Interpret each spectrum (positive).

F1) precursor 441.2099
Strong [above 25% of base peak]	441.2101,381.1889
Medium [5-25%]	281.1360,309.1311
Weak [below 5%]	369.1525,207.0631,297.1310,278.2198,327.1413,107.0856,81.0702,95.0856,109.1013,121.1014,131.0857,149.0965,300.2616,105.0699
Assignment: C20H34NaO9+; most likely C20H34O9 as [M+Na]+. No structure assigned. (p = 0.91). RT 598 s.
Peak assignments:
m/z 441.2101 precursor
m/z 381.1889 C18H30NaO7+ (loss of C2H4O2)
m/z 369.1525 C16H26NaO8+ (loss of C4H8O)
m/z 327.1413 C14H24NaO7+
m/z 309.1311 C14H22NaO6+
m/z 297.1310 C13H22NaO6+
m/z 281.1360 C13H22NaO5+
m/z 207.0631 C9H12NaO4+
m/z 149.0965 C10H13O+
m/z 131.0857 C10H11+
m/z 121.1014 C9H13+
m/z 109.1013 C8H13+
m/z 107.0856 C8H11+
m/z 105.0699 C8H9+
m/z 95.0856 C7H11+
m/z 81.0702 C6H9+

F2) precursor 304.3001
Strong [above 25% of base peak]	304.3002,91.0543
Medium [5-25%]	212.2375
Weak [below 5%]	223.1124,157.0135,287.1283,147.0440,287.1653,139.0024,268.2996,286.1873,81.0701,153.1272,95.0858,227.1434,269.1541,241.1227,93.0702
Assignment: [M]+ of C21H38N: Benzododecinium, CCCCCCCCCCCC[N+](C)(C)Cc1ccccc1, or an isomer much like it. Likely class: Benzene and substituted derivatives. (p = 0.95). RT 596 s.
Chance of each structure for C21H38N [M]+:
Benzododecinium, CCCCCCCCCCCC[N+](C)(C)Cc1ccccc1 0.95
other 0.05
Peak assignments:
m/z 304.3002 precursor
m/z 212.2375 C14H30N+ (loss of C7H8)
m/z 91.0543 C7H7+

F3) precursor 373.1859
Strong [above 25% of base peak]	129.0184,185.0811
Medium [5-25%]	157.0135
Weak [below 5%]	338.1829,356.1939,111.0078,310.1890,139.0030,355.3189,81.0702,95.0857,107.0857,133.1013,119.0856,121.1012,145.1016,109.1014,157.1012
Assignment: Composition C18H29O8+; not identified further. Likely class: Carboxylic acids and derivatives. (p = 0.93). RT 595 s.
Peak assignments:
m/z 185.0811 C9H13O4+
m/z 157.0135 C6H5O5+
m/z 129.0184 C5H5O4+
m/z 111.0078 C5H3O3+

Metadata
Source given for the study: environmental samples
Mass spectrometer: Q Exactive
Study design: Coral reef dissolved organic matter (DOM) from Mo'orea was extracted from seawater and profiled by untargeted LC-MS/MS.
Setting: coral reef, Mo'orea
Method: Q Exactive LC-MS/MS, PPL extract
Material: seawater DOM (PPL extract)
Data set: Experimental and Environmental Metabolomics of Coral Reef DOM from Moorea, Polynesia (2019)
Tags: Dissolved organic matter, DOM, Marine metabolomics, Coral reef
